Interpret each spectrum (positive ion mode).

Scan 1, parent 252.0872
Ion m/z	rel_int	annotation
89.0386	145	C7H5+
106.0406	37
117.0339	438	C8H5O+
118.0373	92
120.0823	49
129.0714	31
134.0364	127	C8H6O2+•
145.0283	1000	C9H5O2+
146.0305	107
146.0610	34
149.0602	265	C9H9O2+
150.0663	34
177.0549	658	C10H9O3+ (C2H5NO2 lost)
178.0585	77
Annotation?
Ion formula C12H14NO5+; adduct and structure open. Elutes at 2.6 min.

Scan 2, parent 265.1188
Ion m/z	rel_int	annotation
83.0605	36	C4H7N2+
84.0449	441	C4H6NO+
91.0545	465	C7H7+ benzyl/tropylium
129.0666	44	C5H9N2O2+
130.0500	1000	C5H8NO3+ (piece *C(CCC(N)=O)C(=O)O)
131.0537	58
136.0751	128	C8H10NO+ (piece *NC(=O)Cc1ccccc1)
145.0649	224
147.0769	58	C5H11N2O3+ (piece *NC(CCC(N)=O)C(=O)O)
163.0509	32
165.0556	59
191.0705	103
Which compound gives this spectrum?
Level 2: Phenylacetylglutamine | C13H16N2O4 | [M+H]+ | NC(=O)CCC(NC(=O)Cc1ccccc1)C(=O)O. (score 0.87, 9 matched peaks). Elutes at 1.3 min.

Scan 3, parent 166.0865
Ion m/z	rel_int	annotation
77.0393	47	C6H5+ phenyl
79.0549	65	C6H7+ (piece *c1ccccc1)
91.0548	85	C7H7+ benzyl/tropylium
93.0698	65	C7H9+ (piece *Cc1ccccc1)
103.0544	721	C8H7+ (CH5NO2 lost)
104.0581	68
105.0449	85
110.0352	313
120.0811	1000	C8H10N+ phenylalanine immonium
121.0851	90
What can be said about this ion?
C9H11NO2, seen as [M+H]+; assigned to Phenylalanine, NC(Cc1ccccc1)C(=O)O. Class: Carboxylic acids and derivatives. Elutes at 0.5 min.
Chance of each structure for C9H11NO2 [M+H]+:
- 0.92 Phenylalanine, NC(Cc1ccccc1)C(=O)O
- 0.08 something else

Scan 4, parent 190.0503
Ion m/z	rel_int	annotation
89.0377	94	C7H5+
116.0495	239	C8H6N+ (C2H2O3 lost)
117.0516	32
118.0657	31
144.0445	495	C9H6NO+ (CH2O2 lost)
145.0472	34
146.0603	106
162.0553	1000	C9H8NO2+ (CO lost)
163.0595	57
What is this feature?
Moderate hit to Kynurenic acid, c1(C(=O)O)cc(=O)c2ccccc2[nH]1; C10H7NO3 as [M+H]+. The formula is firmer than the structure. The spectrum does not separate it from 1-oxo-1,2-dihydroisoquinoline-3-carboxylic acid (O=C(O)c1cc2ccccc2c(=O)[nH]1). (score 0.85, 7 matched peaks). Elutes at 1.2 min.

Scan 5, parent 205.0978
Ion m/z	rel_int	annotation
91.0546	120	C7H7+
111.0441	41
115.0543	177	C9H7+ (C2H6N2O2 lost)
117.0597	131
118.0651	1000	C8H8N+ (piece *c1c[nH]c2ccccc12)
119.0684	86
129.0555	44
130.0647	191	C9H8N+ indolylmethyl (quinolinium)
132.0444	77
132.0809	326	C9H10N+ (piece *Cc1c[nH]c2ccccc12)
142.0651	214	C10H8N+ (CH5NO2 lost)
143.0732	464	C10H9N+•
144.0806	358	C10H10N+ (CH3NO2 lost)
145.0837	35
146.0603	798	C9H8NO+ (C2H5NO lost)
147.0622	87
155.0598	39
159.0931	128
160.0774	34
170.0602	186	C11H8NO+ (H2O + NH3 lost)
178.0495	39
188.0714	126	C11H10NO2+ (NH3 lost)
Best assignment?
Level 2: Tryptophan | C11H12N2O2 | [M+H]+ | NC(Cc1c[nH]c2ccccc12)C(=O)O. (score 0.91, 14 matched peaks). Elutes at 0.9 min.

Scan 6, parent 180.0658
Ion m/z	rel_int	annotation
77.0392	287	C6H5+
78.0354	32
95.0496	243	C6H7O+ (C3H3NO2 lost)
105.0343	1000	C7H5O+ (C2H5NO2 lost)
106.0380	104
124.0505	424
135.0549	32
Which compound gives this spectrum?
Ion formula C9H10NO3+; adduct and structure open. Elutes at 0.8 min.

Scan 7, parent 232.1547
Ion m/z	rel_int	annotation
70.0654	98	C4H8N+
71.0700	89
84.0791	100
85.0282	1000	C4H5O2+
86.0319	96
95.0136	340	C5H3O2+
96.0845	62
98.0595	101	C5H8NO+
100.0752	73	C5H10NO+
110.0595	66	C6H8NO+
114.0531	38
118.0862	46	C5H12NO2+
124.0383	61
126.0918	164	C7H12NO+
127.0866	165
128.0707	59	C6H10NO2+
139.0059	43
141.0003	39
142.0867	538	C7H12NO2+ (C4H10O2 lost)
143.0903	438
144.1010	143
150.0562	56
170.0798	37
171.0812	42
173.0824	110
229.1574	37
230.1576	558
232.1574	71
Identity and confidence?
Lipid: CAR 4:0 (C11H21NO4, [M+H]+). Elutes at 0.4 min.

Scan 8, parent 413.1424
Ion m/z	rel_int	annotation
120.0658	38	C4H10NO3+ (piece *NC(C(=O)O)C(C)O)
136.0618	1000	C5H6N5+ protonated adenine
137.0659	75
162.0414	619	C6H4N5O+
163.0447	62
281.0993	272	C10H13N6O4+ (piece *n1cnc2c(NC(=O)NC(C(=O)O)C(C)O)ncnc21)
Identity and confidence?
[M+H]+, C15H20N6O8, n1cn(C2OC(CO)C(O)C2O)c2ncnc(NC(=O)NC(C(=O)O)C(C)O)c12, N6-Threonylcarbamoyladenosine [level 2]. Elutes at 2.2 min.

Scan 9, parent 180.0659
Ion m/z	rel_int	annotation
77.0391	327	C6H5+
95.0495	229	C6H7O+ (C3H3NO2 lost)
105.0345	1000	C7H5O+ (C2H5NO2 lost)
106.0378	85
What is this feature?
Ion formula C9H10NO3+; adduct and structure open. Another ion of the same compound would help confirm this. Elutes at 1.3 min.

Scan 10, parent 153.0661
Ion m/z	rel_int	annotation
78.0343	100	C5H4N+ (C2H5NO2 lost)
80.0487	147	C5H6N+ (C2H3NO2 lost)
92.0500	244	C6H6N+ (CH3NO2 lost)
95.0148	92
95.0354	58
107.0708	56
108.0441	613	C6H6NO+ (CH3NO lost)
110.0338	113
110.0602	459	C6H8NO+ (HNCO lost)
112.0452	55
122.0263	159
126.0555	292	C6H8NO2+ (HCN lost)
135.0318	318	C7H5NO2+•
136.0381	145
137.1044	73
151.0393	54
151.0609	126
153.0666	1000
Annotation?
C7H8N2O2, seen as [M+H]+; assigned to N1-Methyl-2-pyridone-5-carboxamide, Cn1cc(C(N)=O)ccc1=O. Elutes at 0.4 min.
Chance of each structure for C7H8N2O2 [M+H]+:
- 0.94 N1-Methyl-2-pyridone-5-carboxamide, Cn1cc(C(N)=O)ccc1=O
- 0.06 something else

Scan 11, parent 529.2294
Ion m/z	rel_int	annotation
84.0450	45	C4H6NO+
91.0546	37
129.0657	111	C5H9N2O2+
130.0500	1000	C5H8NO3+
131.0529	64
136.0760	150	C8H10NO+
147.0767	176	C5H11N2O3+
219.1135	30
247.1079	58	C13H15N2O3+
248.0921	88	C13H14NO4+
265.1187	512	C13H17N2O4+
266.1214	71
268.1548	278	C14H22NO4+
What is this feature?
Ion formula C26H33N4O8+; adduct and structure open. Elutes at 1.7 min.

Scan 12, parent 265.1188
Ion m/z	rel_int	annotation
84.0449	462	C4H6NO+
91.0546	479	C7H7+ benzyl/tropylium
129.0658	44	C5H9N2O2+
130.0500	1000	C5H8NO3+ (piece *C(CCC(N)=O)C(=O)O)
131.0531	65
136.0760	141	C8H10NO+ (piece *NC(=O)Cc1ccccc1)
145.0648	125
147.0780	40
165.0564	36
191.0712	57
What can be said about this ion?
[M+H]+, C13H16N2O4, NC(=O)CCC(NC(=O)Cc1ccccc1)C(=O)O, Phenylacetylglutamine [level 2] Regioisomers cannot be ruled out by MS2. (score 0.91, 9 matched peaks). Elutes at 0.8 min.

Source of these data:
Species: Homo sapiens
MS platform: maXis
Sample metadata: material: urine; treatment: storage in fridge for 24 hours
Data set: Urine Storage Study 5.16.22
Tags: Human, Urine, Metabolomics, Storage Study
